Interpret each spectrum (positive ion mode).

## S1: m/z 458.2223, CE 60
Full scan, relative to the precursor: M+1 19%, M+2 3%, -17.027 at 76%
    67.0541 [3]
    69.0334 [5] "C4H5O+"
    71.0490 [43] "C4H7O+"
    81.0334 [5] "C5H5O+"
    85.0283 [5] "C4H5O2+"
    85.0647 [9] "C5H9O+"
    97.0284 [5] "C5H5O2+"
    113.0596 [6] "C6H9O2+"
    127.0387 [3]
    127.0752 [15] "C7H11O2+"
    131.0701 [9] "C6H11O3+"
    145.0858 [100] "C7H13O3+"
Identity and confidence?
C18H36NO12+; most likely C18H32O12 as [M+NH4]+. No structure assigned. Likely class: Saccharolipids. Eluted at 307 s.

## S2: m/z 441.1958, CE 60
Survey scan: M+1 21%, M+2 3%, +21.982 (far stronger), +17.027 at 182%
    69.0334 [7] "C4H5O+"
    71.0491 [50] "C4H7O+"
    81.0332 [5] "C5H5O+"
    85.0283 [7] "C4H5O2+"
    85.0647 [10] "C5H9O+"
    95.0492 [4] "C6H7O+"
    97.0283 [7] "C5H5O2+"
    109.0286 [3]
    113.0594 [7] "C6H9O2+"
    127.0391 [4] "C6H7O3+"
    127.0753 [22] "C7H11O2+"
    131.0701 [13] "C6H11O3+"
    145.0858 [100] "C7H13O3+"
What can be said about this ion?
C18H33O12+; most likely C18H32O12 as [M+H]+. No structure assigned. Eluted at 308 s.

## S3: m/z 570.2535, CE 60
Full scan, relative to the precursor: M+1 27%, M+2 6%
    91.0541 [8] "C7H7+"
    115.0541 [11] "C9H7+"
    116.0619 [7]
    128.0619 [11] "C10H8+•"
    129.0697 [17] "C10H9+"
    131.0855 [10] "C10H11+"
    141.0696 [12] "C11H9+"
    142.0777 [4]
    144.0568 [11] "C10H8O+•"
    145.0645 [7] "C10H9O+"
    155.0602 [4]
    157.0646 [7] "C11H9O+"
    159.0802 [16] "C11H11O+"
    161.0597 [4]
    161.0959 [4] "C11H13O+"
    170.0725 [5]
    171.0801 [4]
    187.0751 [10] "C12H11O2+"
    189.0906 [4] "C12H13O2+"
    203.0703 [4] "C12H11O3+"
    204.0779 [8]
    249.1119 [100] "C14H17O4+"
Annotation?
C27H40NO12+; most likely C27H36O12 as [M+NH4]+. No structure assigned. Likely class: Lignan glycosides. Eluted at 314 s.
Possible structures for C27H36O12 [M+NH4]+ (probability): 23% Lyoniside, COc1cc(C2c3c(cc(OC)c(O)c3OC)CC(CO)C2COC2OCC(O)C(O)C2O)cc(OC)c1O; 6% COc1cc(C2c3c(cc(OC)c(O)c3OC)CC(COC3OCC(O)C(O)C3O)C2CO)cc(OC)c1O (in silico); 71% other

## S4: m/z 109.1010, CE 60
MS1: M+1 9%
    55.0544 [7] "C4H7+ loss of C4H6"
    65.0384 [12] "C5H5+ loss of C3H8"
    67.0541 [100] "C5H7+ loss of C3H6"
    69.0698 [9] "C5H9+ loss of C3H4"
    79.0541 [19] "C6H7+ loss of C2H6"
    81.0334 [9]
    81.0698 [43] "C6H9+ loss of C2H4"
    91.0541 [13]
    94.0412 [29]
    107.0490 [7]
    107.0853 [3]
    109.1011 [88] "C8H13+ precursor"
What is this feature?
The ion is C8H13+. Eluted at 310 s.

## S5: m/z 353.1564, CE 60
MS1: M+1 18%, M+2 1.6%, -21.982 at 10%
    91.0541 [1] "C7H7+"
    185.0419 [1] "C6H10NaO5+"
    203.0525 [5] "C6H12NaO6+"
    353.1568 [100] "C16H26NaO7+ precursor"
What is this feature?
C16H26NaO7+; most likely C16H26O7 as [M+Na]+. No structure assigned. Eluted at 309 s.

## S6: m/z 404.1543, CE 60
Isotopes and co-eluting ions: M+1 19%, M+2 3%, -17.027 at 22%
    77.0384 [6] "C6H5+"
    79.0541 [7] "C6H7+"
    85.0283 [10] "C4H5O2+"
    91.0541 [6] "C7H7+"
    95.0490 [16] "C6H7O+"
    97.0283 [3]
    105.0334 [100] "C7H5O+"
    105.0440 [16]
    105.0697 [10] "C8H9+"
    119.0854 [10] "C9H11+"
    147.1167 [11] "C11H15+"
    179.0700 [19] "C10H11O3+"
    189.1272 [3]
    197.0806 [4]
    207.1378 [8] "C13H19O2+"
Annotation?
C17H26NO10+; most likely C17H22O10 as [M+NH4]+. No structure assigned. Eluted at 310 s.

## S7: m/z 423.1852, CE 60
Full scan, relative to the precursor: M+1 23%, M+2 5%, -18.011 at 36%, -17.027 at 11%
    67.0542 [8] "C5H7+"
    69.0335 [12] "C4H5O+"
    71.0490 [93] "C4H7O+"
    79.0546 [6] "C6H7+"
    81.0334 [17] "C5H5O+"
    85.0283 [16] "C4H5O2+"
    85.0648 [20] "C5H9O+"
    89.0597 [12] "C4H9O2+"
    91.0541 [7] "C7H7+"
    95.0491 [10] "C6H7O+"
    97.0284 [17] "C5H5O2+"
    99.0442 [5] "C5H7O2+"
    109.0283 [8] "C6H5O2+"
    113.0596 [8] "C6H9O2+"
    117.0546 [17] "C5H9O3+"
    127.0390 [18] "C6H7O3+"
    127.0751 [34] "C7H11O2+"
    140.0616 [4]
    145.0858 [100] "C7H13O3+"
    155.0693 [6] "C8H11O3+"
    253.2437 [5]
    275.1152 [5]
What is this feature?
Ion formula probably C18H31O11+. Eluted at 309 s.

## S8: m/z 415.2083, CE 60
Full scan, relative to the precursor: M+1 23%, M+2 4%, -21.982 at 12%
    219.0992 [100] "C11H16NaO3+"
What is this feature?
The ion is C22H32NaO6+. Likely class: Pyrans. Eluted at 317 s.

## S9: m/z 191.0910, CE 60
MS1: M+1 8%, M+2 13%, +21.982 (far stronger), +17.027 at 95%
    55.9344 [6]
    67.0541 [13] "C5H7+"
    71.0490 [100] "C4H7O+"
    85.0647 [17] "C5H9O+"
    91.0541 [4] "C7H7+"
    95.0490 [7] "C6H7O+ loss of C2H8O4"
    105.0696 [3]
    107.0852 [3]
    113.0595 [10] "C6H9O2+ loss of C2H6O3"
    114.9712 [3]
    127.0752 [27] "C7H11O2+ loss of CH2O2 + H2O"
    131.0702 [20] "C6H11O3+ loss of C2H4O2"
    133.1011 [3]
    145.0858 [44] "C7H13O3+ loss of CH2O2"
Identity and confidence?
C8H15O5+; most likely C8H14O5 as [M+H]+. No structure assigned. Eluted at 307 s.
Possible structures for C8H14O5 [M+H]+ (probability): 21% 3-hydroxy-3-methoxycarbonyl-4-methylpentanoic acid, COC(=O)C(O)(CC(=O)O)C(C)C; 3% COC(=O)CC(O)(C(=O)O)C(C)C (in silico); 76% other

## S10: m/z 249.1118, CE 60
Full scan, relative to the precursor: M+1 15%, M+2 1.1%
    91.0541 [30] "C7H7+"
    115.0541 [65] "C9H7+"
    116.0618 [35] "C9H8+•"
    128.0618 [59] "C10H8+•"
    129.0697 [58] "C10H9+"
    131.0491 [13] "C9H7O+"
    131.0854 [29] "C10H11+"
    141.0696 [56] "C11H9+"
    142.0776 [16] "C11H10+•"
    144.0568 [34] "C10H8O+•"
    145.0646 [20] "C10H9O+"
    155.0600 [13]
    157.0646 [26] "C11H9O+ loss of C3H8O3"
    159.0802 [45] "C11H11O+ loss of C3H6O3"
    161.0594 [14] "C10H9O2+ loss of C4H8O2"
    170.0722 [17] "C12H10O+•"
    187.0751 [30] "C12H11O2+ loss of C2H6O2"
    189.0906 [16] "C12H13O2+ loss of C2H4O2"
    203.0701 [12] "C12H11O3+ loss of C2H6O"
    204.0778 [20] "C12H12O3+•"
    231.1015 [12] "C14H15O3+ loss of H2O"
    249.1118 [100] "C14H17O4+ precursor"
Identity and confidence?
The ion is C14H17O4+. Eluted at 313 s.

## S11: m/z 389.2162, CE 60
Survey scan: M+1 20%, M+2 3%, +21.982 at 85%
    67.0541 [39] "C5H7+"
    79.0541 [40] "C6H7+"
    81.0698 [47] "C6H9+"
    91.0541 [61] "C7H7+"
    93.0698 [59] "C7H9+"
    95.0854 [45] "C7H11+"
    105.0698 [45] "C8H9+"
    107.0854 [88] "C8H11+"
    109.0646 [30] "C7H9O+"
    109.1010 [26] "C8H13+"
    121.0647 [31] "C8H9O+"
    121.1010 [50] "C9H13+"
    123.0802 [29] "C8H11O+"
    133.1011 [37] "C10H13+"
    135.0803 [26] "C9H11O+"
    149.0960 [100] "C10H13O+"
    149.1323 [31] "C11H17+"
    151.1116 [31] "C10H15O+"
    163.1480 [39] "C12H19+"
    173.1323 [34] "C13H17+"
    191.1429 [65] "C13H19O+"
    209.1533 [56] "C13H21O2+"
Which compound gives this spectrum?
C19H33O8+; most likely C19H32O8 as [M+H]+. No structure assigned. Eluted at 313 s.

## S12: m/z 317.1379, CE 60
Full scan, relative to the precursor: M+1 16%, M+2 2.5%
    91.0541 [59] "C7H7+"
    94.0412 [22] "C6H6O+•"
    95.0491 [18] "C6H7O+"
    103.0540 [14] "C8H7+"
    115.0541 [14] "C9H7+"
    119.0492 [14] "C8H7O+"
    122.0361 [21] "C7H6O2+•"
    123.0439 [18] "C7H7O2+"
    128.0618 [21] "C10H8+•"
    129.0697 [20] "C10H9+"
    137.0597 [100] "C8H9O2+"
    147.0440 [26] "C9H7O2+"
    149.0595 [22] "C9H9O2+"
    151.0753 [30] "C9H11O2+"
    152.0619 [19] "C12H8+•"
    153.0700 [14] "C12H9+"
    165.0695 [49] "C13H9+"
    175.0751 [25] "C11H11O2+"
    178.0779 [15] "C14H10+•"
    181.0642 [15] "C13H9O+"
    253.0855 [12] "C16H13O3+ loss of C2H8O2"
    271.0966 [21] "C16H15O4+ loss of C2H6O"
Best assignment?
C18H21O5+; most likely C18H20O5 as [M+H]+. No structure assigned. Eluted at 316 s.

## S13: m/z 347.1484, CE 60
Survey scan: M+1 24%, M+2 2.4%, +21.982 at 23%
    79.0541 [51] "C6H7+"
    91.0541 [100] "C7H7+"
    95.0490 [48] "C6H7O+"
    103.0541 [34] "C8H7+"
    105.0447 [36]
    107.0490 [53] "C7H7O+"
    115.0542 [23] "C9H7+"
    121.0646 [39] "C8H9O+"
    123.0438 [40] "C7H7O2+"
    128.0620 [52] "C10H8+•"
    129.0697 [55] "C10H9+"
    137.0596 [39] "C8H9O2+"
    147.0439 [91] "C9H7O2+"
    149.0595 [38] "C9H9O2+"
    152.0618 [45] "C12H8+•"
    157.0645 [26] "C11H9O+"
    165.0693 [67] "C13H9+"
    167.0703 [97] "C9H11O3+"
    175.0751 [83] "C11H11O2+"
    181.0649 [30] "C13H9O+"
    181.0860 [67] "C10H13O3+"
    301.1063 [33] "C17H17O5+ loss of C2H6O"
Best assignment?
C19H23O6+; most likely C19H22O6 as [M+H]+. No structure assigned. Eluted at 316 s.
Possible structures for C19H22O6 [M+H]+ (probability): 14% Cedrusin, COc1cc(C2Oc3c(O)cc(CCCO)cc3C2CO)ccc1O; 10% COc1cc(C2Oc3cc(CCCO)ccc3OC2CO)ccc1O; 76% other

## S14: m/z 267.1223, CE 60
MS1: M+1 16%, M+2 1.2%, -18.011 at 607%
    91.0541 [26] "C7H7+"
    115.0541 [47] "C9H7+"
    116.0619 [28] "C9H8+•"
    117.0697 [11] "C9H9+"
    128.0619 [40] "C10H8+•"
    129.0697 [45] "C10H9+"
    131.0491 [9] "C9H7O+"
    131.0854 [23] "C10H11+"
    141.0697 [36] "C11H9+"
    142.0776 [9]
    144.0569 [28] "C10H8O+•"
    145.0647 [14] "C10H9O+"
    155.0602 [11]
    157.0647 [17] "C11H9O+"
    159.0803 [38] "C11H11O+"
    161.0595 [9] "C10H9O2+"
    170.0724 [13] "C12H10O+•"
    187.0752 [26] "C12H11O2+ loss of C2H8O3"
    189.0909 [11] "C12H13O2+ loss of C2H6O3"
    203.0703 [9] "C12H11O3+ loss of C2H8O2"
    204.0782 [14] "C12H12O3+•"
    249.1119 [100] "C14H17O4+ loss of H2O"
What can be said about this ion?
The ion is C14H19O5+. Eluted at 314 s.

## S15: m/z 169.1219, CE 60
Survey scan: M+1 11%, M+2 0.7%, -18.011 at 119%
    60.9380 [9]
    65.0385 [10] "C5H5+"
    67.0541 [72] "C5H7+"
    69.0334 [18] "C4H5O+"
    69.0698 [17] "C5H9+"
    71.0491 [8] "C4H7O+ loss of C6H10O"
    79.0541 [18] "C6H7+ loss of C4H10O2"
    81.0698 [48] "C6H9+ loss of C4H8O2"
    91.0541 [18] "C7H7+ loss of C3H10O2"
    93.0698 [8] "C7H9+ loss of C3H8O2"
    95.0490 [30] "C6H7O+ loss of C4H10O"
    95.0852 [8] "C7H11+ loss of C3H6O2"
    104.9631 [7]
    105.0696 [10] "C8H9+ loss of C2H8O2"
    107.0854 [26] "C8H11+ loss of C2H6O2"
    108.9591 [10]
    109.0647 [29] "C7H9O+ loss of C3H8O"
    109.1011 [100] "C8H13+ loss of C2H4O2"
    123.1166 [19] "C9H15+ loss of CH2O2"
    125.0959 [15] "C8H13O+ loss of C2H4O"
    151.1118 [10] "C10H15O+ loss of H2O"
    169.1225 [10] "C10H17O2+ precursor"
What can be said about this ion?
The ion is C10H17O2+. Eluted at 311 s.

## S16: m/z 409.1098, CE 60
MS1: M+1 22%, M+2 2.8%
    171.0260 [5] "C5H8NaO5+"
    195.0259 [2]
    203.0524 [76] "C6H12NaO6+"
    213.0375 [3]
    219.0626 [41] "C10H12NaO4+"
    229.1196 [6] "C13H18NaO2+"
    261.0730 [11] "C12H14NaO5+"
    391.1003 [3]
    409.1104 [100] "C17H22NaO10+ precursor"
What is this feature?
C17H22NaO10+; most likely C17H22O10 as [M+Na]+. No structure assigned. Eluted at 308 s.

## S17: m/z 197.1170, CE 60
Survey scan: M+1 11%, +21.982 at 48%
    67.0541 [7] "C5H7+"
    79.0541 [26] "C6H7+"
    81.0697 [18] "C6H9+"
    91.0540 [59] "C7H7+"
    93.0697 [28] "C7H9+"
    95.0489 [11] "C6H7O+"
    105.0336 [7] "C7H5O+ loss of C4H12O2"
    105.0446 [9]
    105.0697 [71] "C8H9+ loss of C3H8O3"
    107.0854 [100] "C8H11+ loss of C3H6O3"
    109.0647 [8] "C7H9O+ loss of C4H8O2"
    119.0853 [17] "C9H11+ loss of C2H6O3"
    121.1010 [16] "C9H13+ loss of C2H4O3"
    125.0595 [7] "C7H9O2+ loss of C4H8O"
    133.1010 [62] "C10H13+ loss of CH2O2 + H2O"
    137.0595 [7] "C8H9O2+ loss of C3H8O"
    149.0960 [8] "C10H13O+ loss of CH4O2"
    151.1115 [16] "C10H15O+ loss of CH2O2"
    161.0958 [14] "C11H13O+ loss of 2 H2O"
    167.1064 [26] "C10H15O2+ loss of CH2O"
    179.1063 [36] "C11H15O2+ loss of H2O"
    197.1170 [52] "C11H17O3+ precursor"
Which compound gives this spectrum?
The ion is C11H17O3+. Eluted at 312 s.

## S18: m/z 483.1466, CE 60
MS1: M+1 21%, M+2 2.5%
    79.0542 [1] "C6H7+"
    81.0698 [1] "C6H9+"
    91.0541 [1] "C7H7+"
    93.0701 [1] "C7H9+"
    95.0493 [1] "C6H7O+"
    103.0540 [1] "C8H7+"
    137.0592 [1] "C8H9O2+"
    139.0369 [1] "C5H8NaO3+"
    147.0449 [1]
    149.0964 [1] "C10H13O+"
    150.0992 [1]
    154.0604 [1]
    161.0597 [2] "C10H9O2+"
    162.0288 [1] "C7H7NaO3+•"
    169.0470 [3] "C6H10NaO4+"
    199.0579 [4] "C7H12NaO5+"
    241.0684 [1] "C9H14NaO6+"
    327.1062 [2] "C15H19O8+"
    343.1004 [10] "C13H20NaO9+"
    367.1012 [3] "C17H19O9+"
    423.1255 [4] "C18H24NaO10+ loss of C2H4O2"
    483.1466 [100] "C20H28NaO12+ precursor"
Identity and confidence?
C20H28NaO12+; most likely C20H28O12 as [M+Na]+. No structure assigned. Eluted at 315 s.

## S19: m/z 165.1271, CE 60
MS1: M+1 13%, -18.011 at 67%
    56.9423 [43]
    67.0541 [35] "C5H7+ loss of C6H10O"
    68.9820 [15]
    72.9370 [20]
    79.0541 [28] "C6H7+ loss of C5H10O"
    81.0697 [37] "C6H9+ loss of C5H8O"
    86.9926 [34]
    90.9475 [15]
    91.0541 [35] "C7H7+ loss of C4H10O"
    95.0490 [41] "C6H7O+ loss of C5H10"
    95.0854 [18] "C7H11+ loss of C4H6O"
    104.9632 [35]
    105.0031 [23]
    105.0446 [14]
    105.0698 [22] "C8H9+ loss of C3H8O"
    107.0490 [100] "C7H7O+ loss of C4H10"
    107.0854 [35] "C8H11+ loss of C3H6O"
    119.0188 [26]
    119.0854 [24] "C9H11+ loss of C2H6O"
    123.0802 [17] "C8H11O+ loss of C3H6"
    123.1167 [19] "C9H15+ loss of C2H2O"
    165.1272 [56] "C11H17O+ precursor"
Annotation?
The ion is C11H17O+. Eluted at 306 s.

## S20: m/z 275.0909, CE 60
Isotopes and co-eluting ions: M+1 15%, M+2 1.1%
    65.0385 [11] "C5H5+"
    67.0177 [5] "C4H3O+"
    67.0541 [9] "C5H7+"
    68.9970 [8] "C3HO2+"
    83.0490 [3]
    93.0334 [9] "C6H5O+"
    95.0490 [5] "C6H7O+"
    111.0439 [5] "C6H7O2+"
    139.0389 [100] "C7H7O3+"
Which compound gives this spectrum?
C15H15O5+; most likely C15H14O5 as [M+H]+. No structure assigned. Eluted at 317 s.

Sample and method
Instrument: Thermo Q Exactive Orbitrap
Study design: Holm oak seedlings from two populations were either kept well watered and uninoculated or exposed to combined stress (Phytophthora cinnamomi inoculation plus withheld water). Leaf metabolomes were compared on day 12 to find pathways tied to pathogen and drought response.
Sample metadata: run type: pooled QC; method: positive mode; chromatography: Reversed phase; ACQUITY UPLC BEH C18 (100 x 2.1mm,1.7um); material: Plant
Data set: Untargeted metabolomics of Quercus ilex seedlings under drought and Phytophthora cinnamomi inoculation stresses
